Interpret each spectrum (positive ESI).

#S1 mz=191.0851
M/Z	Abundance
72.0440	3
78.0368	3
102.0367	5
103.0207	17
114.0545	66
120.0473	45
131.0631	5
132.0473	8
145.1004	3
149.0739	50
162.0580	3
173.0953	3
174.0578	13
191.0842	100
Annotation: Likely formula C7H14N2O2S ([M+H]+, ion C7H15N2O2S+). Class: Carboxylic acids and derivatives. Confidence 0.90. Elutes at 60 s.
Candidates for C7H14N2O2S [M+H]+, with the chance of each: S-[2-(3-aminopropanoylamino)ethyl] ethanethioate, CC(=O)SCCNC(=O)CCN: 0.38; CC(=O)NCCC(=O)SCCN (in silico): 0.04; something else: 0.58
Peak formulas, by exact mass: 191.0842: precursor; 174.0578: C7H12NO2S+ (NH3 lost); 162.0580: C6H12NO2S+ (CH3N lost); 149.0739: C5H13N2OS+ (C2H2O lost); 132.0473: C5H10NOS+ (C2H5NO lost); 131.0631: C5H11N2S+ (C2H4O2 lost); 120.0473: C4H10NOS+ (C3H5NO lost); 114.0545: C5H8NO2+ (C2H7NS lost); 103.0207: C4H7OS+ (C3H8N2O lost); 102.0367: C4H8NS+ (C3H7NO2 lost); 78.0368: C2H8NS+; 72.0440: C3H6NO+

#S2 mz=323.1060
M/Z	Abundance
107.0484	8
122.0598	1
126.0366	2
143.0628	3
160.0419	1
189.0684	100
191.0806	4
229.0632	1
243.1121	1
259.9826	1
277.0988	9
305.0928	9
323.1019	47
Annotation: Tentative composition C15H19N2O4S+. Confidence 0.66. Elutes at 82 s.
Peak formulas, by exact mass: 323.1019: precursor; 277.0988: C14H17N2O2S+ (CH2O2 lost); 189.0684: C7H13N2O2S+; 107.0484: C7H7O+

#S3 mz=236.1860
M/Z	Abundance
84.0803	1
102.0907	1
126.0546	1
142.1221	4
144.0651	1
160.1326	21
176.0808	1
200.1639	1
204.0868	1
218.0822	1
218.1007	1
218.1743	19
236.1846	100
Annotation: Likely formula C11H25NO4 ([M+H]+, ion C11H26NO4+). Class: Organooxygen compounds. Confidence 0.97. Elutes at 54 s.
Peak formulas, by exact mass: 236.1846: precursor; 218.1743: C11H24NO3+ (H2O lost); 200.1639: C11H22NO2+ (2 H2O lost); 160.1326: C8H18NO2+ (C3H8O2 lost); 142.1221: C8H16NO+ (C3H10O3 lost)

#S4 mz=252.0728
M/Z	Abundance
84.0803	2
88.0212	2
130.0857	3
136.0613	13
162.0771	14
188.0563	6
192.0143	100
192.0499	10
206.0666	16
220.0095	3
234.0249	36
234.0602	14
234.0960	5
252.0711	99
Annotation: Likely formula C9H9N5O4 ([M+H]+, ion C9H10N5O4+). Class: Carboxylic acids and derivatives. Confidence 0.99. Elutes at 52 s.
Candidates for C9H9N5O4 [M+H]+, with the chance of each: 2-(9H-purin-6-ylamino)butanedioic acid, O=C(O)CC(Nc1ncnc2[nH]cnc12)C(=O)O: 0.38; something else: 0.62
Peak formulas, by exact mass: 252.0711: precursor; 234.0602: C9H8N5O3+ (H2O lost); 206.0666: C8H8N5O2+ (CH2O2 lost); 192.0499: C7H6N5O2+ (C2H4O2 lost); 188.0563: C8H6N5O+ (CH2O2 + H2O lost); 162.0771: C7H8N5+ (C2H2O4 lost); 136.0613: C5H6N5+

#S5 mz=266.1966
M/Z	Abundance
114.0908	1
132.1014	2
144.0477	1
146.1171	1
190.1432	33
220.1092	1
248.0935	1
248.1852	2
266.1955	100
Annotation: Likely formula C12H27NO5 ([M+H]+, ion C12H28NO5+). Confidence 0.84. Elutes at 64 s.
Candidates for C12H27NO5 [M+H]+, with the chance of each: CC(O)COCCN(CCO)CCOCC(C)O (in silico): 0.15; OCCCOCCN(CCO)CCOCCCO (in silico): 0.05; something else: 0.80
Peak formulas, by exact mass: 266.1955: precursor; 248.1852: C12H26NO4+ (H2O lost); 190.1432: C9H20NO3+ (C3H8O2 lost); 132.1014: C6H14NO2+

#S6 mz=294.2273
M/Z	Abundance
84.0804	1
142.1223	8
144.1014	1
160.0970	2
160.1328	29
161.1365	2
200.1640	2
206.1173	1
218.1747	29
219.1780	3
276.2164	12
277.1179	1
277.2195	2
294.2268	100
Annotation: Likely formula C14H31NO5 ([M+H]+, ion C14H32NO5+). Confidence 0.88. Elutes at 139 s.
Peak formulas, by exact mass: 294.2268: precursor; 276.2164: C14H30NO4+ (H2O lost); 218.1747: C11H24NO3+ (C3H8O2 lost); 200.1640: C11H22NO2+ (C3H10O3 lost); 160.1328: C8H18NO2+; 160.0970: C7H14NO3+; 142.1223: C8H16NO+; 84.0804: C5H10N+

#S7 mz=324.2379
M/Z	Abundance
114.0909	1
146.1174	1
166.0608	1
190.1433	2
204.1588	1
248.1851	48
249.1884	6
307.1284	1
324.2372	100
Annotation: Likely formula C15H33NO6 ([M+H]+, ion C15H34NO6+). Class: Organonitrogen compounds. Confidence 0.99. Elutes at 139 s.
Candidates for C15H33NO6 [M+H]+, with the chance of each: CC(O)COCCN(CCOCC(C)O)CCOCC(C)O: 0.28; Tris(2-(2-methoxyethoxy)ethyl)amine, COCCOCCN(CCOCCOC)CCOCCOC: 0.19; OCCCOCCN(CCOCCCO)CCOCCCO: 0.11; CC(CO)OCCN(CCOC(C)CO)CCOC(C)CO: 0.09; something else: 0.33
Peak formulas, by exact mass: 324.2372: precursor; 248.1851: C12H26NO4+ (C3H8O2 lost)

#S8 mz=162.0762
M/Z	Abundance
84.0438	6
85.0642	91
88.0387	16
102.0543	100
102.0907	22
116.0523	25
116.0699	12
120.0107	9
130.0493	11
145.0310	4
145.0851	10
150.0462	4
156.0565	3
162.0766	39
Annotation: Ion formula C6H12NO4+; adduct and structure open. Confidence 1.00. Elutes at 49 s.
Peak formulas, by exact mass: 162.0766: precursor; 130.0493: C5H8NO3+ (CH4O lost); 116.0699: C5H10NO2+ (CH2O2 lost); 102.0543: C4H8NO2+ (C2H4O2 lost); 88.0387: C3H6NO2+ (C3H6O2 lost); 85.0642: C5H9O+ (CH3NO3 lost); 84.0438: C4H6NO+ (C2H6O3 lost)

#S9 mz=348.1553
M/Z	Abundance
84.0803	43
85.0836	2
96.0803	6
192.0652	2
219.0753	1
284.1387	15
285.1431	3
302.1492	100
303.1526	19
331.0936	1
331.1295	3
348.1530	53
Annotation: Likely formula C17H21N3O5 ([M+H]+, ion C17H22N3O5+). Confidence 0.89. Elutes at 145 s.
Peak formulas, by exact mass: 348.1530: precursor; 302.1492: C16H20N3O3+ (CH2O2 lost); 284.1387: C16H18N3O2+ (CH2O2 + H2O lost); 96.0803: C6H10N+; 84.0803: C5H10N+

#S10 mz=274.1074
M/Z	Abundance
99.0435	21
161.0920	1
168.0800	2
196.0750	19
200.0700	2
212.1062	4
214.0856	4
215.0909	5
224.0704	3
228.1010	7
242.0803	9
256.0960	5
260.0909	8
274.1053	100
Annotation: Ion formula C15H16NO4+; adduct and structure open. Confidence 1.00. Elutes at 121 s.
Peak formulas, by exact mass: 274.1053: precursor; 260.0909: C14H14NO4+ (CH2 lost); 256.0960: C15H14NO3+ (H2O lost); 242.0803: C14H12NO3+ (CH4O lost); 228.1010: C14H14NO2+ (CH2O2 lost); 224.0704: C14H10NO2+ (CH6O2 lost); 214.0856: C13H12NO2+ (C2H4O2 lost); 212.1062: C14H14NO+ (CH2O3 lost); 200.0700: C12H10NO2+ (C3H6O2 lost); 196.0750: C13H10NO+ (C2H6O3 lost); 168.0800: C12H10N+; 99.0435: C5H7O2+

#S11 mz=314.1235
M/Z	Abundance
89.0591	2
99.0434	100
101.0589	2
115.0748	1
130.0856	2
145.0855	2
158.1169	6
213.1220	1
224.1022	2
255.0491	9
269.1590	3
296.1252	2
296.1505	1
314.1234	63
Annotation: Tentative composition C14H20NO7+. Confidence 0.64. Elutes at 114 s.
Peak formulas, by exact mass: 314.1234: precursor; 255.0491: C11H11O7+ (C3H9N lost); 158.1169: C8H16NO2+; 99.0434: C5H7O2+

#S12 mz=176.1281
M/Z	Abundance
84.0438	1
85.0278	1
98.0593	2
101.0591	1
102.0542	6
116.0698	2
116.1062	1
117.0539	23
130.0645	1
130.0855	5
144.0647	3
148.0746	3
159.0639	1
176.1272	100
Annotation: Ion formula C8H18NO3+; adduct and structure open. Confidence 0.99. Elutes at 50 s.
Peak formulas, by exact mass: 176.1272: precursor; 130.0855: C6H12NO2+ (C2H6O lost); 117.0539: C5H9O3+ (C3H9N lost); 116.1062: C6H14NO+ (C2H4O2 lost); 116.0698: C5H10NO2+ (C3H8O lost); 102.0542: C4H8NO2+ (C4H10O lost); 101.0591: C5H9O2+ (C3H9NO lost); 98.0593: C5H8NO+ (C3H10O2 lost)

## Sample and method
Source given for the study: environmental samples
Instrument: LTQ Orbitrap Elite
Study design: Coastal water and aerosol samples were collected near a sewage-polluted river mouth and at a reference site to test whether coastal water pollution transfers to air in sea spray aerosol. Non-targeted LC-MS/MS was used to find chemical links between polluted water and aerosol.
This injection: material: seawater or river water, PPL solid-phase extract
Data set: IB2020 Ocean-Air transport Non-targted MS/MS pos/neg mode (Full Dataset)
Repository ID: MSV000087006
